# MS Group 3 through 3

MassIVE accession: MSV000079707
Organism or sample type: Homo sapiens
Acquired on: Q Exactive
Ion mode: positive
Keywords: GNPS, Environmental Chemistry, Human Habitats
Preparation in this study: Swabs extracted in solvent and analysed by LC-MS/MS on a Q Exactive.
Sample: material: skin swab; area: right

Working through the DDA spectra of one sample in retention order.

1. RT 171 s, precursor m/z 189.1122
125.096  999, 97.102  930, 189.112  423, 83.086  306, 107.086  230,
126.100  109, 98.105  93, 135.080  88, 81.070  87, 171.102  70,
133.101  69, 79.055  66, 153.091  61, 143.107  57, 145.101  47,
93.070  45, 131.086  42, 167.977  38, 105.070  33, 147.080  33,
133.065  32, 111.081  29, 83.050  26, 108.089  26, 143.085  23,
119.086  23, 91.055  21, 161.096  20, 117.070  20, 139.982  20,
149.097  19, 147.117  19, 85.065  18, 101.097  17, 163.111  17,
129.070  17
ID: Likely formula C9H16O4 ([M+H]+, ion C9H17O4+). Class: Fatty Acyls.
Chance of each structure for C9H16O4 [M+H]+: Azelaic acid, O=C(O)CCCCCCCC(=O)O, p=50% | 3-ethylheptanedioic acid, CCC(CCCC(=O)O)CC(=O)O, p=3% | 3,4-dimethylheptanedioic acid, CC(CCC(=O)O)C(C)CC(=O)O, p=3% | not listed, p=44%
Fragment ions: 189.112 C9H17O4+ (precursor) | 171.102 C9H15O3+ | 153.091 C9H13O2+ | 143.107 C8H15O2+ | 135.080 C9H11O+ | 125.096 C8H13O+ | 107.086 C8H11+ | 97.102 C7H13+ | 93.070 C7H9+ | 83.086 C6H11+ | 81.070 C6H9+ | 79.055 C6H7+

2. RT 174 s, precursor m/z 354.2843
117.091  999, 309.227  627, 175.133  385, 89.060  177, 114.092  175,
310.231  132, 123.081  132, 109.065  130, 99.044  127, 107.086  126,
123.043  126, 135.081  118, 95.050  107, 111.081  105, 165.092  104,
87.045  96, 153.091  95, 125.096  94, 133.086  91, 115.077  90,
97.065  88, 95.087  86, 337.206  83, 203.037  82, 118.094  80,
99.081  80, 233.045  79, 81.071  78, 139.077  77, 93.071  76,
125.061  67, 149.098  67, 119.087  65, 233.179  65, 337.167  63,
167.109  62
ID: Likely formula C17H36O6 ([M+NH4]+, ion C17H40NO6+).
Chance of each structure for C17H36O6 [M+NH4]+: CCOCC(C)OCC(C)OCC(C)OCC(C)OCC(C)O, p=17% | CCOC(C)COC(C)COC(C)COC(C)COC(C)CO, p=5% | not listed, p=78%
Fragment ions: 309.227 C15H33O6+ | 175.133 C9H19O3+ | 165.092 C10H13O2+ | 153.091 C9H13O2+ | 135.081 C9H11O+ | 125.096 C8H13O+ | 123.081 C8H11O+ | 117.091 C6H13O2+ | 111.081 C7H11O+ | 109.065 C7H9O+ | 107.086 C8H11+ | 99.081 C6H11O+ | 99.044 C5H7O2+ | 97.065 C6H9O+ | 95.050 C6H7O+ | 89.060 C4H9O2+ | 87.045 C4H7O2+

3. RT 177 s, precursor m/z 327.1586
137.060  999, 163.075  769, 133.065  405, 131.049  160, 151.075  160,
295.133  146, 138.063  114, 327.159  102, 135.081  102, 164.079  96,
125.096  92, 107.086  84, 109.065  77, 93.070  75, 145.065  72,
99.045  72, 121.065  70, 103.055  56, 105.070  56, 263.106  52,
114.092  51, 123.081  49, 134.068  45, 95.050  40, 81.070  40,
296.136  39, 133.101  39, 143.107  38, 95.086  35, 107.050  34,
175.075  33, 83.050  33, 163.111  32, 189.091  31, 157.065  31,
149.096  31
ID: Ion formula C20H23O4+; adduct and structure open.
Fragment ions: 327.159 C20H23O4+ (precursor) | 295.133 C19H19O3+ | 263.106 C18H15O2+ | 163.075 C10H11O2+ | 151.075 C9H11O2+ | 145.065 C10H9O+ | 137.060 C8H9O2+ | 135.081 C9H11O+ | 133.065 C9H9O+ | 131.049 C9H7O+ | 125.096 C8H13O+ | 123.081 C8H11O+ | 121.065 C8H9O+ | 109.065 C7H9O+ | 107.086 C8H11+ | 105.070 C8H9+ | 103.055 C8H7+ | 99.045 C5H7O2+ | 95.050 C6H7O+ | 93.070 C7H9+

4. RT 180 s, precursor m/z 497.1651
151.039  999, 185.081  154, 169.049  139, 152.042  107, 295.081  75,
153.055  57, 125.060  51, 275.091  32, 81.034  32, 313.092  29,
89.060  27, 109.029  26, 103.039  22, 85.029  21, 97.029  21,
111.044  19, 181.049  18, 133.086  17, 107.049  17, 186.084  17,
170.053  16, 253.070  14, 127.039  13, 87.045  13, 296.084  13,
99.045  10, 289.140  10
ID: Ion formula C23H29O12+; adduct and structure open. Class: Tannins.
Fragment ions: 295.081 C14H15O7+ | 185.081 C9H13O4+ | 169.049 C8H9O4+ | 153.055 C8H9O3+ | 151.039 C8H7O3+ | 125.060 C7H9O2+

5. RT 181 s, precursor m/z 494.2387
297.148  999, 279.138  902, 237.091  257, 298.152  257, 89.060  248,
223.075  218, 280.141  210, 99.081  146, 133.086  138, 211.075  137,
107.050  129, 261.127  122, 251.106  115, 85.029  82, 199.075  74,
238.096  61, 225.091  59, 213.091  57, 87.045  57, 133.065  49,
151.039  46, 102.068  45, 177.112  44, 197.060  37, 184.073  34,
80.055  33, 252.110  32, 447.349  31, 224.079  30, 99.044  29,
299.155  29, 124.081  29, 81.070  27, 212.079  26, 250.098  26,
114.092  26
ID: Likely formula C25H32O9 ([M+NH4]+, ion C25H36NO9+).
Fragment ions: 297.148 C19H21O3+ | 261.127 C19H17O+ | 251.106 C17H15O2+ | 237.091 C16H13O2+ | 225.091 C15H13O2+ | 223.075 C15H11O2+ | 213.091 C14H13O2+ | 211.075 C14H11O2+ | 199.075 C13H11O2+ | 177.112 C8H17O4+ | 151.039 C8H7O3+ | 133.065 C9H9O+ | 107.050 C7H7O+ | 99.081 C6H11O+ | 89.060 C4H9O2+ | 87.045 C4H7O2+ | 85.029 C4H5O2+

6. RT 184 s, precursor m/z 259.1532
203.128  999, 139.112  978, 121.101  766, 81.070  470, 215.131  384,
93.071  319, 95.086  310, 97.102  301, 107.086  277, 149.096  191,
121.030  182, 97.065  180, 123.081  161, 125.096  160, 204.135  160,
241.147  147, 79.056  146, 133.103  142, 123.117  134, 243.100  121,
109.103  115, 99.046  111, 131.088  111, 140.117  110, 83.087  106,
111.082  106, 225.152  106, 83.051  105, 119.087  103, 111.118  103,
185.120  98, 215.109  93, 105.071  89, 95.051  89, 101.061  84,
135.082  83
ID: Unassigned.

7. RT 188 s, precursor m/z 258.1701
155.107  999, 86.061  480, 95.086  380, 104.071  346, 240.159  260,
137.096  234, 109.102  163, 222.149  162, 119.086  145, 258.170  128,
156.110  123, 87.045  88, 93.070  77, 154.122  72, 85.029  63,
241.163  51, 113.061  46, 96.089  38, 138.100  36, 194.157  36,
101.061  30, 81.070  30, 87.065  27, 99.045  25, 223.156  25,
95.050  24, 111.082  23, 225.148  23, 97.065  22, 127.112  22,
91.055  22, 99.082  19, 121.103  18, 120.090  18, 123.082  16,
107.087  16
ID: Likely formula C13H23NO4 ([M+H]+, ion C13H24NO4+).
Fragment ions: 258.170 C13H24NO4+ (precursor) | 240.159 C13H22NO3+ | 222.149 C13H20NO2+ | 155.107 C9H15O2+ | 154.122 C9H16NO+ | 137.096 C9H13O+ | 119.086 C9H11+ | 109.102 C8H13+ | 104.071 C4H10NO2+ | 95.086 C7H11+ | 93.070 C7H9+ | 87.045 C4H7O2+ | 86.061 C4H8NO+ | 85.029 C4H5O2+

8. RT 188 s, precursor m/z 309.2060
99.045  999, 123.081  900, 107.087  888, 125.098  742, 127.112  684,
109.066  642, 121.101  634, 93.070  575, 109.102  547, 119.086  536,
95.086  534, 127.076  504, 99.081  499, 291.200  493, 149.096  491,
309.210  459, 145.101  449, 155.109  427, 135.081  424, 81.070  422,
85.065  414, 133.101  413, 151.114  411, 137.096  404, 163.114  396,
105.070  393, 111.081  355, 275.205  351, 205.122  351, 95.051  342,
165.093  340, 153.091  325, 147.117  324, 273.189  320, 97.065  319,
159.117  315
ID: Ion formula C18H29O4+; adduct and structure open.
Fragment ions: 309.210 C18H29O4+ (precursor) | 205.122 C13H17O2+ | 159.117 C12H15+ | 153.091 C9H13O2+ | 149.096 C10H13O+ | 147.117 C11H15+ | 145.101 C11H13+ | 137.096 C9H13O+ | 135.081 C9H11O+ | 127.112 C8H15O+ | 127.076 C7H11O2+ | 123.081 C8H11O+ | 121.101 C9H13+ | 119.086 C9H11+ | 111.081 C7H11O+ | 109.102 C8H13+ | 105.070 C8H9+ | 99.081 C6H11O+ | 99.045 C5H7O2+ | 97.065 C6H9O+ | 95.086 C7H11+ | 93.070 C7H9+ | 85.065 C5H9O+ | 81.070 C6H9+

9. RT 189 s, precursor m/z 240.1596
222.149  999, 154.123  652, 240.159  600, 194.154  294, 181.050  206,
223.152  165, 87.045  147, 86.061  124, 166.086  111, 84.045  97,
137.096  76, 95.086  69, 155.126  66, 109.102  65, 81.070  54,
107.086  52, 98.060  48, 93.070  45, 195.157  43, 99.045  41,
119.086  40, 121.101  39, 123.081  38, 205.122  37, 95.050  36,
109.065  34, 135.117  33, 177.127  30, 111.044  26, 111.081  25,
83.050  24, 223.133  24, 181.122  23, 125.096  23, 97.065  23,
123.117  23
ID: Ion formula C13H22NO3+; adduct and structure open.
Fragment ions: 240.159 C13H22NO3+ (precursor) | 222.149 C13H20NO2+ | 194.154 C12H20NO+ | 166.086 C9H12NO2+ | 154.123 C9H16NO+ | 137.096 C9H13O+ | 119.086 C9H11+ | 109.102 C8H13+ | 107.086 C8H11+ | 99.045 C5H7O2+ | 98.060 C5H8NO+ | 95.086 C7H11+ | 93.070 C7H9+ | 87.045 C4H7O2+ | 86.061 C4H8NO+ | 84.045 C4H6NO+ | 81.070 C6H9+

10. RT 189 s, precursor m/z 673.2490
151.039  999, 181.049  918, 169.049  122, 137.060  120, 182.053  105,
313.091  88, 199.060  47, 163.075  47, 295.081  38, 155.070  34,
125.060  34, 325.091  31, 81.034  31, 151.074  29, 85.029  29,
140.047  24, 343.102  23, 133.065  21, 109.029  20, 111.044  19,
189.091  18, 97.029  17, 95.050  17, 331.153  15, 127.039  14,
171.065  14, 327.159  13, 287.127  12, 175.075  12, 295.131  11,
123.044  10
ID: Ion formula C34H41O14+; adduct and structure open.
Fragment ions: 313.091 C14H17O8+ | 199.060 C9H11O5+ | 181.049 C9H9O4+ | 169.049 C8H9O4+ | 163.075 C10H11O2+ | 151.039 C8H7O3+ | 137.060 C8H9O2+

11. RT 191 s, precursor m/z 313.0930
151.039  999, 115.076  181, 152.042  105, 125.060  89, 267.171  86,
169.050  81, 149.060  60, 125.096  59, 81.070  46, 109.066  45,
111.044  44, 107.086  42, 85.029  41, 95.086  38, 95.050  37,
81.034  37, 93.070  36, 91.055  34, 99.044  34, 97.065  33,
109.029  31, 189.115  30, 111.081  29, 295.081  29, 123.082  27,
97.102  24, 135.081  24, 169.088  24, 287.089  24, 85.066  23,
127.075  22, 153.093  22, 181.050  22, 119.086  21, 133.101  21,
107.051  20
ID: Ion formula C14H17O8+; adduct and structure open.
Fragment ions: 169.050 C8H9O4+ | 151.039 C8H7O3+ | 149.060 C9H9O2+ | 125.096 C8H13O+ | 125.060 C7H9O2+ | 115.076 C6H11O2+ | 111.044 C6H7O2+ | 107.086 C8H11+ | 85.029 C4H5O2+ | 81.070 C6H9+

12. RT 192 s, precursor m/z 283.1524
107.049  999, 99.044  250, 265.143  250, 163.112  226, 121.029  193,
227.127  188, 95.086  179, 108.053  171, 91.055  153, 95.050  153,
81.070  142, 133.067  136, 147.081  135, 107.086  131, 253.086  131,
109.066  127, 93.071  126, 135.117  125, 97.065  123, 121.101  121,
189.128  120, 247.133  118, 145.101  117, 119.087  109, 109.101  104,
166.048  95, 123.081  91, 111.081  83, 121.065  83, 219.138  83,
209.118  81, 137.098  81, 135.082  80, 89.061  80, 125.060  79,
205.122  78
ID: Likely formula C15H22O5 ([M+H]+, ion C15H23O5+).
Fragment ions: 265.143 C15H21O4+ | 247.133 C15H19O3+ | 227.127 C12H19O4+ | 219.138 C14H19O2+ | 209.118 C12H17O3+ | 205.122 C13H17O2+ | 189.128 C13H17O+ | 163.112 C11H15O+ | 147.081 C10H11O+ | 145.101 C11H13+ | 135.117 C10H15+ | 125.060 C7H9O2+ | 123.081 C8H11O+ | 121.101 C9H13+ | 121.065 C8H9O+ | 121.029 C7H5O2+ | 111.081 C7H11O+ | 109.101 C8H13+ | 107.086 C8H11+ | 107.049 C7H7O+ | 99.044 C5H7O2+ | 97.065 C6H9O+ | 95.086 C7H11+ | 95.050 C6H7O+ | 91.055 C7H7+ | 81.070 C6H9+

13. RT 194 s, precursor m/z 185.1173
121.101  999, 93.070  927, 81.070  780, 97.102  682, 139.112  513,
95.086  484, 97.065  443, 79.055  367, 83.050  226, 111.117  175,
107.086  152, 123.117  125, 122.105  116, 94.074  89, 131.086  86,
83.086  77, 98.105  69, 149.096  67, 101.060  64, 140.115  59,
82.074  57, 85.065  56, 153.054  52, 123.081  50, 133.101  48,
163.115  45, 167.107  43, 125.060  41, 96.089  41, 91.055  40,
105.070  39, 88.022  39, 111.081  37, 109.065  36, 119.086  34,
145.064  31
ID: Likely formula C10H16O3 ([M+H]+, ion C10H17O3+).
Fragment ions: 167.107 C10H15O2+ | 149.096 C10H13O+ | 139.112 C9H15O+ | 131.086 C10H11+ | 125.060 C7H9O2+ | 123.117 C9H15+ | 123.081 C8H11O+ | 121.101 C9H13+ | 111.117 C8H15+ | 107.086 C8H11+ | 101.060 C5H9O2+ | 97.102 C7H13+ | 97.065 C6H9O+ | 95.086 C7H11+ | 93.070 C7H9+ | 91.055 C7H7+ | 85.065 C5H9O+ | 83.086 C6H11+ | 83.050 C5H7O+ | 81.070 C6H9+ | 79.055 C6H7+

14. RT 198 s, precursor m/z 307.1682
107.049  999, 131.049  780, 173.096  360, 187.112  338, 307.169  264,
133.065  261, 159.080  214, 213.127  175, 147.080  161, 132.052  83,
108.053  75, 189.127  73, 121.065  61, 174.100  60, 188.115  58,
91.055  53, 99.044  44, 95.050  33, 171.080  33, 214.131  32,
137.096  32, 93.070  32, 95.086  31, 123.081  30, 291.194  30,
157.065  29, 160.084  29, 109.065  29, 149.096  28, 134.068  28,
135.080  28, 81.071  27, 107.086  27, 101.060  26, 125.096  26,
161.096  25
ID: Ion formula C21H23O2+; adduct and structure open.
Fragment ions: 307.169 C21H23O2+ (precursor) | 213.127 C15H17O+ | 189.127 C13H17O+ | 187.112 C13H15O+ | 173.096 C12H13O+ | 159.080 C11H11O+ | 147.080 C10H11O+ | 133.065 C9H9O+ | 131.049 C9H7O+ | 121.065 C8H9O+ | 107.049 C7H7O+ | 99.044 C5H7O2+ | 91.055 C7H7+

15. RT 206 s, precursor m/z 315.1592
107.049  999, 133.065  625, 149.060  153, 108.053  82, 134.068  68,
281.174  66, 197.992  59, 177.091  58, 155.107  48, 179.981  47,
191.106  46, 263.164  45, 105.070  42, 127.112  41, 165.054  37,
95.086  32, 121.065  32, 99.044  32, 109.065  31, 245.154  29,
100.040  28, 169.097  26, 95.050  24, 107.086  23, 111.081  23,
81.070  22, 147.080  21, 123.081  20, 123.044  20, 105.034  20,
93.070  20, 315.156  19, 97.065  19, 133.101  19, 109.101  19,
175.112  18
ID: Formula C19H22O4, ion [M+H]+. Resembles Platyphyllonol (O=C(CCc1ccc(O)cc1)CC(O)CCc1ccc(O)cc1) but not peak for peak; possibly an isomer. (Diarylheptanoids).
Fragment ions: 315.156 C19H23O4+ (precursor) | 133.065 C9H9O+ | 121.065 C8H9O+ | 107.049 C7H7O+ | 105.070 C8H9+ | 97.065 C6H9O+

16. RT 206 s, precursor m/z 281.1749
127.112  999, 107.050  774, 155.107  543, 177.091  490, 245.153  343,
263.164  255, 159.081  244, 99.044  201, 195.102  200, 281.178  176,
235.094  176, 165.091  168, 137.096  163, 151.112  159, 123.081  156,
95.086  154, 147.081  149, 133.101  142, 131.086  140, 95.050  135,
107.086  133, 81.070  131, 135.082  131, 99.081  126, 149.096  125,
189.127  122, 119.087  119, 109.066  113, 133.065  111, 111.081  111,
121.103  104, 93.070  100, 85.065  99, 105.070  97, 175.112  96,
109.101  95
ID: Ion formula C16H25O4+; adduct and structure open.
Fragment ions: 281.178 C16H25O4+ (precursor) | 263.164 C16H23O3+ | 245.153 C16H21O2+ | 195.102 C11H15O3+ | 189.127 C13H17O+ | 177.091 C11H13O2+ | 175.112 C12H15O+ | 165.091 C10H13O2+ | 155.107 C9H15O2+ | 151.112 C10H15O+ | 149.096 C10H13O+ | 147.081 C10H11O+ | 137.096 C9H13O+ | 133.065 C9H9O+ | 131.086 C10H11+ | 127.112 C8H15O+ | 123.081 C8H11O+ | 111.081 C7H11O+ | 109.101 C8H13+ | 107.086 C8H11+ | 107.050 C7H7O+ | 105.070 C8H9+ | 99.081 C6H11O+ | 99.044 C5H7O2+ | 95.086 C7H11+ | 95.050 C6H7O+ | 93.070 C7H9+ | 85.065 C5H9O+ | 81.070 C6H9+

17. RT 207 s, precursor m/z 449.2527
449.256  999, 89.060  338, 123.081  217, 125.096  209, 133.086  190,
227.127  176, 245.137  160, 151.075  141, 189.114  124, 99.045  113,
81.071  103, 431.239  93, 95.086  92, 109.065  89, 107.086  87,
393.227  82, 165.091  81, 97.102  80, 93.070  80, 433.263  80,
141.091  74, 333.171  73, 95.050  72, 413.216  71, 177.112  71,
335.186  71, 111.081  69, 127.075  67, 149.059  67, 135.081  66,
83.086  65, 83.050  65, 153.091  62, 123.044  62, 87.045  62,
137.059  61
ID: Formula only (level 4): ion C25H37O7+; adduct uncertain.
Fragment ions: 449.256 C25H37O7+ (precursor) | 393.227 C22H33O6+ | 335.186 C19H27O5+ | 333.171 C19H25O5+ | 245.137 C12H21O5+ | 227.127 C12H19O4+ | 165.091 C10H13O2+ | 153.091 C9H13O2+ | 151.075 C9H11O2+ | 149.059 C9H9O2+ | 141.091 C8H13O2+ | 137.059 C8H9O2+ | 135.081 C9H11O+ | 127.075 C7H11O2+ | 125.096 C8H13O+ | 123.081 C8H11O+ | 123.044 C7H7O2+ | 111.081 C7H11O+ | 109.065 C7H9O+ | 107.086 C8H11+ | 99.045 C5H7O2+ | 97.102 C7H13+ | 95.086 C7H11+ | 95.050 C6H7O+ | 93.070 C7H9+ | 87.045 C4H7O2+ | 83.086 C6H11+ | 83.050 C5H7O+ | 81.071 C6H9+

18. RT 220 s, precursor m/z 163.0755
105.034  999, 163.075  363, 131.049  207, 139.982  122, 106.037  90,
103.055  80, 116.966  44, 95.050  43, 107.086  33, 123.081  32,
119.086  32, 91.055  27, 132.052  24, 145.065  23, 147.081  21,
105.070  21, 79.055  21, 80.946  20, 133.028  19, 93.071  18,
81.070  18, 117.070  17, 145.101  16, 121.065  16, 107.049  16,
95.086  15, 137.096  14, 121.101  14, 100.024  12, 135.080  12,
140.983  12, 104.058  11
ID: Ion formula C10H11O2+; adduct and structure open.
Fragment ions: 163.075 C10H11O2+ (precursor) | 131.049 C9H7O+ | 105.034 C7H5O+ | 103.055 C8H7+ | 95.050 C6H7O+
